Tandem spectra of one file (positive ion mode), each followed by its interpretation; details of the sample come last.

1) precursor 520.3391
104.107 100 C5H14NO+
184.073 97 C5H15NO4P+
86.096 60 C5H12N+
125.000 31 C2H6O4P+
520.339 27 C26H51NO7P+ precursor
60.081 18 C3H10N+
71.073 7
502.329 6 C26H49NO6P+ (loss of H2O)
Result: Fragments are those of a lysophosphatidylcholine. Mass fits LPC 18:2, C26H50NO7P, as [M+H]+. tR 438 s.

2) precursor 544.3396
104.107 100 C5H14NO+
184.073 82 C5H15NO4P+
86.096 51 C5H12N+
125.000 30 C2H6O4P+
105.110 22
185.077 22
60.081 19 C3H10N+
87.100 12
71.073 9
527.332 6
Result: Lipid: LPC 20:4 (C28H50NO7P, [M+H]+). The chain is known only by its carbons and double bonds. tR 438 s.

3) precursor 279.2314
67.054 100 C5H7+
81.070 98 C6H9+ (loss of C12H22O2)
95.085 78 C7H11+ (loss of C11H20O2)
279.231 46 C18H31O2+ precursor
109.101 28 C8H13+ (loss of C10H18O2)
123.117 19 C9H15+ (loss of C9H16O2)
137.133 13 C10H17+ (loss of C8H14O2)
93.070 10 C7H9+ (loss of C11H22O2)
151.148 10 C11H19+ (loss of C7H12O2)
55.054 10 C4H7+
Result: The ion is C18H31O2+. Confidence 1.00. tR 439 s.

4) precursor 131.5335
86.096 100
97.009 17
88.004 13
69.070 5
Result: Not annotated. tR 445 s.

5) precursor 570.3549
104.107 100 C5H14NO+
184.073 90 C5H15NO4P+
86.096 57 C5H12N+
125.000 28 C2H6O4P+
570.355 24 C30H53NO7P+ precursor
60.081 18 C3H10N+
71.073 7
552.345 6 C30H51NO6P+ (loss of H2O)
Result: [M+H]+ of LPC 22:5, C30H52NO7P (rule-based lipid annotation). tR 446 s.

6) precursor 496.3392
104.107 100 C5H14NO+
184.073 94 C5H15NO4P+
86.096 48 C5H12N+
496.339 41 C24H51NO7P+ precursor
125.000 25 C2H6O4P+
60.081 15 C3H10N+
478.329 9 C24H49NO6P+ (loss of H2O)
71.073 5
Result: Level 3: LPC 16:0 | C24H50NO7P | [M+H]+. tR 453 s.

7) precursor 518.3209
104.107 100 C5H14NO+
459.247 36 C21H41NaO7P+ (loss of C3H9N)
518.319 24 C24H50NNaO7P+ precursor
86.096 23 C5H12N+
146.981 12 C2H5NaO4P+
313.274 8 C19H37O3+
71.073 6
60.081 5 C3H10N+
57.070 4 C4H9+
Result: C24H50NO7P, seen as [M+Na]+: LPC 16:0. Branching and the place of the chain on the backbone are not determined. tR 454 s.

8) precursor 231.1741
231.174 100 C16H23O+ precursor
121.065 24 C8H9O+ (loss of C8H14)
175.112 15 C12H15O+ (loss of C4H8)
72.081 7
105.070 5 C8H9+ (loss of C8H14O)
Result: The ion is C16H23O+. Confidence 0.99. tR 454 s.

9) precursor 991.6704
104.107 100 C5H14NO+
184.073 88 C5H15NO4P+
496.339 79 C24H51NO7P+
86.096 68 C5H12N+
125.000 32 C2H6O4P+
60.081 21 C3H10N+
478.330 8
57.070 5 C4H9+
98.984 4 H4O4P+
Result: The ion is C48H101N2O14P2+. Confidence 0.98. tR 455 s.

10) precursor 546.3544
104.107 100 C5H14NO+
184.073 95 C5H15NO4P+
86.096 57 C5H12N+
546.356 40 C28H53NO7P+ precursor
125.000 28 C2H6O4P+
60.081 21 C3H10N+
528.344 10 C28H51NO6P+ (loss of H2O)
71.073 5
98.984 4 H4O4P+
Result: [M+H]+ of LPC 20:3, C28H52NO7P (rule-based lipid annotation). tR 456 s.

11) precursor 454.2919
313.273 100 C19H37O3+ (loss of C2H8NO4P)
62.060 29 C2H8NO+
57.070 25 C4H9+
71.086 15 C5H11+
282.279 11 C18H36NO+ (loss of C3H9O6P)
85.101 10 C6H13+
313.306 10
95.086 8 C7H11+
155.010 7 C3H8O5P+
109.101 7 C8H13+
Result: Level 3: LPE 16:0 | C21H44NO7P | [M+H]+. Branching and the place of the chain on the backbone are not determined. tR 456 s.

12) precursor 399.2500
199.073 100 C6H16O5P+
57.070 79 C4H9+ (piece *CCCC)
299.162 42 C12H28O6P+ (piece *OP(=O)(OCCOCCCC)OCCOCCCC)
101.096 41 C6H13O+ (piece *CCOCCCC)
55.054 31 C4H7+
83.085 21 C6H11+
98.984 16 H4O4P+
143.010 11 C2H8O5P+
399.251 7 C18H40O7P+ precursor
117.960 6
Result: Best structure, with high confidence: Tri(butoxyethyl)phosphate, CCCCOCCOP(=O)(OCCOCCCC)OCCOCCCC (C18H39O7P, [M+H]+). Class: Organic phosphoric acids and derivatives. Confidence 0.97. tR 457 s.
Ranked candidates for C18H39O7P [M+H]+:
Tri(butoxyethyl)phosphate, CCCCOCCOP(=O)(OCCOCCCC)OCCOCCCC 0.97
other 0.03

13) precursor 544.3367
104.107 100 C5H14NO+
485.263 41 C23H43NaO7P+ (loss of C3H9N)
544.339 28 C26H52NNaO7P+ precursor
86.096 23 C5H12N+
146.982 16 C2H5NaO4P+
339.290 5 C21H39O3+
71.073 4
60.081 4
Result: Lipid LPC 18:1 (C26H52NO7P, [M+Na]+), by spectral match. tR 463 s.

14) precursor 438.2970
266.284 100 C18H36N+ (loss of C3H9O6P)
438.297 68 C21H45NO6P+ precursor
284.294 45 C18H38NO+ (loss of C3H7O5P)
420.287 39 C21H43NO5P+ (loss of H2O)
84.081 27 C5H10N+
113.000 23
69.070 15
155.010 10 C3H8O5P+
55.055 10
83.086 8 C6H11+
Result: Tentative: LPE O-16:1 (C21H44NO6P, [M+H]+). Double-bond position and branching are not determined. tR 463 s.

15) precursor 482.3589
104.107 100 C5H14NO+
86.096 29 C5H12N+
482.360 26 C24H53NO6P+ precursor
125.000 17 C2H6O4P+
184.073 16 C5H15NO4P+
60.081 11 C3H10N+
Result: LPC O-16:0, C24H52NO6P, [M+H]+ (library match). tR 465 s.

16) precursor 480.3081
339.289 100 C21H39O3+ (loss of C2H8NO4P)
104.107 75 C5H14NO+
86.096 48 C5H12N+
125.000 38 C2H6O4P+
62.060 32 C2H8NO+
184.074 28 C5H15NO4P+
69.070 19 C5H9+
181.026 16 C5H10O5P+
81.070 14 C6H9+
60.081 12 C3H10N+
Result: The ion is C23H47NO7P+. Confidence 1.00. tR 465 s.

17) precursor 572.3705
104.107 100 C5H14NO+
184.073 79 C5H15NO4P+
86.096 46 C5H12N+
572.370 32 C30H55NO7P+ precursor
125.000 26 C2H6O4P+
60.081 14 C3H10N+
71.073 6
554.360 5 C30H53NO6P+ (loss of H2O)
Result: Level 3: LPC 22:4 | C30H54NO7P | [M+H]+. The chain is known only by its carbons and double bonds. tR 466 s.

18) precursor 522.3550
104.107 100 C5H14NO+
184.073 91 C5H15NO4P+
86.096 46 C5H12N+
522.355 33 C26H53NO7P+ precursor
125.000 26 C2H6O4P+
60.081 13 C3H10N+
504.343 9 C26H51NO6P+ (loss of H2O)
71.073 5
Result: lysophosphatidylcholine; LPC 18:1; C26H52NO7P; [M+H]+. tR 468 s.

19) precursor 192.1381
119.049 100 C8H7O+ (loss of C4H11N)
192.138 57 C12H18NO+ precursor
109.065 11 C7H9O+ (loss of C5H9N)
146.096 8 C10H12N+ (loss of C2H6O)
72.044 6 C3H6NO+ (loss of C9H12)
100.075 6 C5H10NO+ (loss of C7H8)
Result: The ion is C12H18NO+. Class: Benzene and substituted derivatives. Confidence 1.00. tR 488 s.

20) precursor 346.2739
90.091 100 C4H12NO+
58.065 29 C3H8N+
346.273 14 C22H36NO2+ precursor
73.028 12 C3H5O2+
72.081 12 C4H10N+
73.089 8
91.063 7
71.049 6 C4H7O+
271.894 5
105.070 5 C8H9+
Result: C22H36NO2+ fits the precursor and fragments; [M+H]+ of C22H35NO2. Structure not assigned. tR 489 s.

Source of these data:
Sample origin: Mus musculus
Acquired on: Q Exactive
Study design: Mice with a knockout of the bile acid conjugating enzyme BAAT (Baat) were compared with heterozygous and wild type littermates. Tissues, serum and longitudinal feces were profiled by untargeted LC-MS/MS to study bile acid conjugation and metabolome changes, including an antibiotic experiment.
Extract: 70% methanol
Material: gallbladder
Dataset: BAAT knockout mouse metabolome
